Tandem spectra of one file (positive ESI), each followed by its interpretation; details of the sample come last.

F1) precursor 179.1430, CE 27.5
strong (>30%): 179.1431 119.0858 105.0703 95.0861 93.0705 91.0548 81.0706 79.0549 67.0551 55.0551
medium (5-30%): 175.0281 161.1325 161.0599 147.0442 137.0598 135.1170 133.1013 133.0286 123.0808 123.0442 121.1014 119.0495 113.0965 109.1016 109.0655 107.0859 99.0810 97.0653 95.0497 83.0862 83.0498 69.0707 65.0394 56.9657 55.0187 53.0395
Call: Ion formula C12H19O+; adduct and structure open.
Fragment ions: 179.1431 = C12H19O+ precursor | 161.1325 = C12H17+ | 135.1170 = C10H15+ | 133.1013 = C10H13+ | 123.0808 = C8H11O+ | 121.1014 = C9H13+ | 119.0858 = C9H11+ | 113.0965 = C7H13O+ | 109.1016 = C8H13+ | 109.0655 = C7H9O+ | 107.0859 = C8H11+ | 105.0703 = C8H9+ | 99.0810 = C6H11O+ | 97.0653 = C6H9O+ | 95.0861 = C7H11+ | 95.0497 = C6H7O+ | 93.0705 = C7H9+ | 91.0548 = C7H7+ | 83.0862 = C6H11+ | 83.0498 = C5H7O+ | 81.0706 = C6H9+ | 79.0549 = C6H7+ | 69.0707 = C5H9+ | 67.0551 = C5H7+ | 65.0394 = C5H5+ | 55.0551 = C4H7+ | 55.0187 = C3H3O+ | 53.0395 = C4H5+

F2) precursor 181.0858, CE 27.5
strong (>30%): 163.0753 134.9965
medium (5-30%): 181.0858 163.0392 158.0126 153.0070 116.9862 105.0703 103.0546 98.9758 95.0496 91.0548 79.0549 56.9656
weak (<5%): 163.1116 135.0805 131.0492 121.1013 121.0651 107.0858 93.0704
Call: C10H13O3+; most likely C10H12O3 as [M+H]+. No structure assigned.
Fragment ions: 181.0858 = C10H13O3+ precursor | 163.0753 = C10H11O2+ | 135.0805 = C9H11O+ | 105.0703 = C8H9+ | 103.0546 = C8H7+ | 95.0496 = C6H7O+ | 93.0704 = C7H9+ | 91.0548 = C7H7+ | 79.0549 = C6H7+

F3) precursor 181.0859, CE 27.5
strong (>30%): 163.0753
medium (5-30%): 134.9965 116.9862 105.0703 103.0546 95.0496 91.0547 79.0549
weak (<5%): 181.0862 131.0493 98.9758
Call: C10H13O3+; most likely C10H12O3 as [M+H]+. No structure assigned.
Fragment ions: 181.0862 = C10H13O3+ precursor | 163.0753 = C10H11O2+ | 105.0703 = C8H9+ | 103.0546 = C8H7+ | 95.0496 = C6H7O+ | 91.0547 = C7H7+ | 79.0549 = C6H7+

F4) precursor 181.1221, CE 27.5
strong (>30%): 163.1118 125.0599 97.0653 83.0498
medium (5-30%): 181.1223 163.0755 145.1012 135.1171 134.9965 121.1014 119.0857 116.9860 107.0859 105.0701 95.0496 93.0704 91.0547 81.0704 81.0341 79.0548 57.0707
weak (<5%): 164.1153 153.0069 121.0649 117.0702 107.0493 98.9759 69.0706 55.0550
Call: C11H17O2+; most likely C11H16O2 as [M+H]+. No structure assigned.
Fragment ions: 181.1223 = C11H17O2+ precursor | 163.1118 = C11H15O+ | 145.1012 = C11H13+ | 135.1171 = C10H15+ | 125.0599 = C7H9O2+ | 121.1014 = C9H13+ | 121.0649 = C8H9O+ | 119.0857 = C9H11+ | 107.0859 = C8H11+ | 105.0701 = C8H9+ | 97.0653 = C6H9O+ | 95.0496 = C6H7O+ | 93.0704 = C7H9+ | 91.0547 = C7H7+ | 83.0498 = C5H7O+ | 81.0704 = C6H9+ | 81.0341 = C5H5O+ | 79.0548 = C6H7+ | 69.0706 = C5H9+ | 57.0707 = C4H9+ | 55.0550 = C4H7+

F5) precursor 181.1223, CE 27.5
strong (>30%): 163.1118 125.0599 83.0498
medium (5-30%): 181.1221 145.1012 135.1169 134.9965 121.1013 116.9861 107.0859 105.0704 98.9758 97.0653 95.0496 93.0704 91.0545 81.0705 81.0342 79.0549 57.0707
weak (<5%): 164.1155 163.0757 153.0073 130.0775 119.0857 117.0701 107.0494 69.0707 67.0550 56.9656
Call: C11H17O2+; most likely C11H16O2 as [M+H]+. No structure assigned.
Fragment ions: 181.1221 = C11H17O2+ precursor | 163.1118 = C11H15O+ | 145.1012 = C11H13+ | 135.1169 = C10H15+ | 125.0599 = C7H9O2+ | 121.1013 = C9H13+ | 107.0859 = C8H11+ | 105.0704 = C8H9+ | 97.0653 = C6H9O+ | 95.0496 = C6H7O+ | 93.0704 = C7H9+ | 91.0545 = C7H7+ | 83.0498 = C5H7O+ | 81.0705 = C6H9+ | 81.0342 = C5H5O+ | 79.0549 = C6H7+ | 69.0707 = C5H9+ | 57.0707 = C4H9+

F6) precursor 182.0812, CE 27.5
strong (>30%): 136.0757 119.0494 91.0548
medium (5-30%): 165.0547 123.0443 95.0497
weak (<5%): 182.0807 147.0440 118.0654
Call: Tyrosine, C9H11NO3, [M+H]+, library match (level 2). SMILES NC(Cc1ccc(O)cc1)C(=O)O Could also be 3-Hydroxyphenylalanine (NC(Cc1cccc(O)c1)C(=O)O).
Fragment ions: 182.0807 = C9H12NO3+ precursor | 165.0547 = C9H9O3+ | 147.0440 = C9H7O2+ | 136.0757 = C8H10NO+ | 123.0443 = C7H7O2+ | 119.0494 = C8H7O+ | 118.0654 = C8H8N+ | 95.0497 = C6H7O+ | 91.0548 = C7H7+

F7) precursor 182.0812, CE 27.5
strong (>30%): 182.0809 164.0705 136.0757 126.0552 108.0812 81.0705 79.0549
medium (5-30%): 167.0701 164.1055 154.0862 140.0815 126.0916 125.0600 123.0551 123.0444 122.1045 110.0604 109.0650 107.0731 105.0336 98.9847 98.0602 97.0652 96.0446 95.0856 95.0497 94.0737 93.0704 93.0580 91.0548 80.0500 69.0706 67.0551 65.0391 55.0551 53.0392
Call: C9H12NO3+; most likely C9H11NO3 as [M+H]+. No structure assigned.
Fragment ions: 182.0809 = C9H12NO3+ precursor | 164.0705 = C9H10NO2+ | 154.0862 = C8H12NO2+ | 136.0757 = C8H10NO+ | 126.0916 = C7H12NO+ | 126.0552 = C6H8NO2+ | 125.0600 = C7H9O2+ | 123.0444 = C7H7O2+ | 110.0604 = C6H8NO+ | 109.0650 = C7H9O+ | 108.0812 = C7H10N+ | 105.0336 = C7H5O+ | 98.0602 = C5H8NO+ | 97.0652 = C6H9O+ | 96.0446 = C5H6NO+ | 95.0856 = C7H11+ | 95.0497 = C6H7O+ | 93.0704 = C7H9+ | 91.0548 = C7H7+ | 81.0705 = C6H9+ | 80.0500 = C5H6N+ | 79.0549 = C6H7+ | 69.0706 = C5H9+ | 67.0551 = C5H7+ | 65.0391 = C5H5+ | 55.0551 = C4H7+ | 53.0392 = C4H5+

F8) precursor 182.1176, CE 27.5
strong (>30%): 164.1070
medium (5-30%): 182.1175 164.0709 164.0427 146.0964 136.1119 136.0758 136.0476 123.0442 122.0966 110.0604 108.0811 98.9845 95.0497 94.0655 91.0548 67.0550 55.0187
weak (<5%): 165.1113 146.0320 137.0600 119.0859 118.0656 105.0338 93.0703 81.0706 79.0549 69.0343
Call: C10H16NO2+; most likely C10H15NO2 as [M+H]+. No structure assigned.
Fragment ions: 182.1175 = C10H16NO2+ precursor | 164.1070 = C10H14NO+ | 146.0964 = C10H12N+ | 136.1119 = C9H14N+ | 136.0758 = C8H10NO+ | 123.0442 = C7H7O2+ | 122.0966 = C8H12N+ | 118.0656 = C8H8N+ | 110.0604 = C6H8NO+ | 108.0811 = C7H10N+ | 105.0338 = C7H5O+ | 95.0497 = C6H7O+ | 94.0655 = C6H8N+ | 93.0703 = C7H9+ | 91.0548 = C7H7+ | 67.0550 = C5H7+ | 55.0187 = C3H3O+

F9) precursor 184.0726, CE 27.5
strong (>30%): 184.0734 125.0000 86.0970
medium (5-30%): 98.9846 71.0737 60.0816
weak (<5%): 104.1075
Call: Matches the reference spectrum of Phosphocholine. Formula C5H15NO4P, ion [M]+, structure OP(=O)(O)OCC[N+](C)(C)C. Stereochemistry is not determined.
Fragment ions: 184.0734 = C5H15NO4P+ precursor | 125.0000 = C2H6O4P+ | 104.1075 = C5H14NO+ choline | 98.9846 = H4O4P+ | 86.0970 = C5H12N+ | 60.0816 = C3H10N+ protonated trimethylamine

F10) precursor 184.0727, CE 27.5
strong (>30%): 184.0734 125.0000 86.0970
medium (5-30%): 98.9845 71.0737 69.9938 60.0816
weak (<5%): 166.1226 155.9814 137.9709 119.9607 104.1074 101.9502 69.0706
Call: C5H15NO4P, seen as [M]+. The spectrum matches Phosphocholine, C[N+](C)(C)CCOP(=O)(O)O (MSI level 2). No standard was run, so an isomer is possible.
Fragment ions: 184.0734 = C5H15NO4P+ precursor | 125.0000 = C2H6O4P+ | 104.1074 = C5H14NO+ choline | 98.9845 = H4O4P+ | 86.0970 = C5H12N+ | 60.0816 = C3H10N+ protonated trimethylamine

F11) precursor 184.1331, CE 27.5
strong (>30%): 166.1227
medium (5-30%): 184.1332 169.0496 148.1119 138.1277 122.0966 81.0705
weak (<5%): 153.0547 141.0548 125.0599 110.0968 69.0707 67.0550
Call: C10H18NO2+; most likely C10H17NO2 as [M+H]+. No structure assigned.
Fragment ions: 184.1332 = C10H18NO2+ precursor | 166.1227 = C10H16NO+ | 148.1119 = C10H14N+ | 138.1277 = C9H16N+ | 122.0966 = C8H12N+ | 81.0705 = C6H9+ | 69.0707 = C5H9+ | 67.0550 = C5H7+

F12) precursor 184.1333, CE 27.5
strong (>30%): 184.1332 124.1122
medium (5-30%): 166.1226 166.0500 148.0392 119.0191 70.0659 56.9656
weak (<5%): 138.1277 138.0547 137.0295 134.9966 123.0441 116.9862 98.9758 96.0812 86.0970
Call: Ion formula C10H18NO2+; adduct and structure open.
Fragment ions: 184.1332 = C10H18NO2+ precursor | 166.1226 = C10H16NO+ | 124.1122 = C8H14N+ | 96.0812 = C6H10N+ | 86.0970 = C5H12N+ | 70.0659 = C4H8N+
Possible structures for C10H17NO2 [M+H]+ (probability): O-acetyltropine, CC(=O)OC1CC2CCC(C1)N2C (0.19) | (8-methyl-8-azabicyclo[3.2.1]octan-2-yl) acetate, CC(=O)OC1CCC2CCC1N2C (0.04) | [(3R)-6-methyl-6-azabicyclo[3.2.1]octan-3-yl] acetate, CC(=O)OC1CC2CC(C1)N(C)C2 (0.04) | not listed (0.73)

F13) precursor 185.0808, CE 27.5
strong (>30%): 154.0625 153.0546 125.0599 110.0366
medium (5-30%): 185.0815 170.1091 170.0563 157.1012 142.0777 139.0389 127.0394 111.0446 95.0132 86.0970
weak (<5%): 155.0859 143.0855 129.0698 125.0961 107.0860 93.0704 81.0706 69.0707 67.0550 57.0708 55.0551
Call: Level 3: C9H12O4 | [M+H]+ | 3,4,5-Trimethoxyphenol or isomer | COc1cc(O)cc(OC)c1OC.
Fragment ions: 185.0815 = C9H13O4+ precursor | 154.0625 = C8H10O3+• | 153.0546 = C8H9O3+ | 139.0389 = C7H7O3+ | 127.0394 = C6H7O3+ | 125.0599 = C7H9O2+ | 111.0446 = C6H7O2+ | 110.0366 = C6H6O2+• | 95.0132 = C5H3O2+ | 67.0550 = C5H7+

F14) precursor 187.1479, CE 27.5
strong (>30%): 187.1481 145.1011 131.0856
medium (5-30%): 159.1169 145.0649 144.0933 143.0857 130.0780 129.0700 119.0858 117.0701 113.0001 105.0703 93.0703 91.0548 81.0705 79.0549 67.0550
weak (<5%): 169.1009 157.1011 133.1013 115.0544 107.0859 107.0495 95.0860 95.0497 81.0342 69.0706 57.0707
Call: Ion formula C14H19+; adduct and structure open.
Fragment ions: 187.1481 = C14H19+ precursor | 159.1169 = C12H15+ | 157.1011 = C12H13+ | 145.1011 = C11H13+ | 143.0857 = C11H11+ | 133.1013 = C10H13+ | 131.0856 = C10H11+ | 129.0700 = C10H9+ | 119.0858 = C9H11+ | 117.0701 = C9H9+ | 107.0859 = C8H11+ | 105.0703 = C8H9+ | 93.0703 = C7H9+ | 91.0548 = C7H7+ | 81.0705 = C6H9+ | 79.0549 = C6H7+ | 69.0706 = C5H9+ | 67.0550 = C5H7+

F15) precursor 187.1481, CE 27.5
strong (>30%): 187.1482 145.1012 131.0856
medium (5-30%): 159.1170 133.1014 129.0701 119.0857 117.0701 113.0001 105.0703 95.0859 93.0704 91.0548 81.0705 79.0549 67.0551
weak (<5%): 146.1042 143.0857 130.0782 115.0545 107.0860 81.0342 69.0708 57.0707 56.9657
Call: Ion formula C14H19+; adduct and structure open.
Fragment ions: 187.1482 = C14H19+ precursor | 159.1170 = C12H15+ | 145.1012 = C11H13+ | 143.0857 = C11H11+ | 133.1014 = C10H13+ | 131.0856 = C10H11+ | 129.0701 = C10H9+ | 119.0857 = C9H11+ | 117.0701 = C9H9+ | 107.0860 = C8H11+ | 105.0703 = C8H9+ | 95.0859 = C7H11+ | 93.0704 = C7H9+ | 91.0548 = C7H7+ | 81.0705 = C6H9+ | 79.0549 = C6H7+ | 69.0708 = C5H9+ | 67.0551 = C5H7+ | 57.0707 = C4H9+

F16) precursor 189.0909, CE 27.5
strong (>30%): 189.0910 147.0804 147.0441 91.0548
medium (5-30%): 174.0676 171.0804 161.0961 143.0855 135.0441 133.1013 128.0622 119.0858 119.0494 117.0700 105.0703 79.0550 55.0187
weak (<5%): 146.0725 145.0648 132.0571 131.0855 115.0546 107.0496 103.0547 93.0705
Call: Ion formula C12H13O2+; adduct and structure open.
Fragment ions: 189.0910 = C12H13O2+ precursor | 171.0804 = C12H11O+ | 161.0961 = C11H13O+ | 147.0804 = C10H11O+ | 147.0441 = C9H7O2+ | 145.0648 = C10H9O+ | 143.0855 = C11H11+ | 135.0441 = C8H7O2+ | 133.1013 = C10H13+ | 128.0622 = C10H8+• | 119.0858 = C9H11+ | 119.0494 = C8H7O+ | 117.0700 = C9H9+ | 107.0496 = C7H7O+ | 105.0703 = C8H9+ | 103.0547 = C8H7+ | 91.0548 = C7H7+ | 79.0550 = C6H7+ | 55.0187 = C3H3O+

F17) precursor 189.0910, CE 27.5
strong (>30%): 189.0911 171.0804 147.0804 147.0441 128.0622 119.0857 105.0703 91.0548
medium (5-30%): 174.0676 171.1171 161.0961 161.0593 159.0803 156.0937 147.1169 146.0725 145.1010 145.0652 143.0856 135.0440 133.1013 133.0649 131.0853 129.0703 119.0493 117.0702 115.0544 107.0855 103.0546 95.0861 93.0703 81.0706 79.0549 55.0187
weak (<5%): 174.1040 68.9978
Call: Ion formula C12H13O2+; adduct and structure open.
Fragment ions: 189.0911 = C12H13O2+ precursor | 174.0676 = C11H10O2+• | 171.0804 = C12H11O+ | 161.0961 = C11H13O+ | 161.0593 = C10H9O2+ | 159.0803 = C11H11O+ | 147.0804 = C10H11O+ | 147.0441 = C9H7O2+ | 145.1010 = C11H13+ | 145.0652 = C10H9O+ | 143.0856 = C11H11+ | 135.0440 = C8H7O2+ | 133.1013 = C10H13+ | 133.0649 = C9H9O+ | 131.0853 = C10H11+ | 129.0703 = C10H9+ | 128.0622 = C10H8+• | 119.0857 = C9H11+ | 119.0493 = C8H7O+ | 117.0702 = C9H9+ | 115.0544 = C9H7+ | 107.0855 = C8H11+ | 105.0703 = C8H9+ | 103.0546 = C8H7+ | 93.0703 = C7H9+ | 91.0548 = C7H7+ | 81.0706 = C6H9+ | 79.0549 = C6H7+ | 68.9978 = C3HO2+ | 55.0187 = C3H3O+

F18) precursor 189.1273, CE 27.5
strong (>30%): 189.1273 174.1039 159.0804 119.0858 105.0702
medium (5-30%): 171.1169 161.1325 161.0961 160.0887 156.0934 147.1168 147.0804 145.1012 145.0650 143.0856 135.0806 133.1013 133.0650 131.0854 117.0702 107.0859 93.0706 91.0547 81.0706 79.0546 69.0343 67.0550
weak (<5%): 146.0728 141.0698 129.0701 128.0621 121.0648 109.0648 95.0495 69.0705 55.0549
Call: Ion formula C13H17O+; adduct and structure open.
Fragment ions: 189.1273 = C13H17O+ precursor | 174.1039 = C12H14O+• | 171.1169 = C13H15+ | 161.1325 = C12H17+ | 161.0961 = C11H13O+ | 160.0887 = C11H12O+• | 159.0804 = C11H11O+ | 156.0934 = C12H12+• | 147.1168 = C11H15+ | 147.0804 = C10H11O+ | 145.1012 = C11H13+ | 145.0650 = C10H9O+ | 143.0856 = C11H11+ | 141.0698 = C11H9+ | 135.0806 = C9H11O+ | 133.1013 = C10H13+ | 133.0650 = C9H9O+ | 131.0854 = C10H11+ | 129.0701 = C10H9+ | 121.0648 = C8H9O+ | 119.0858 = C9H11+ | 117.0702 = C9H9+ | 109.0648 = C7H9O+ | 107.0859 = C8H11+ | 105.0702 = C8H9+ | 95.0495 = C6H7O+ | 93.0706 = C7H9+ | 91.0547 = C7H7+ | 81.0706 = C6H9+ | 79.0546 = C6H7+ | 69.0705 = C5H9+ | 69.0343 = C4H5O+ | 67.0550 = C5H7+ | 55.0549 = C4H7+

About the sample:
Study organism: Morus alba
Mass spectrometer: Q Exactive
Data set: Reference metabolome of Morus alba, several tissues, redundant spectra removed
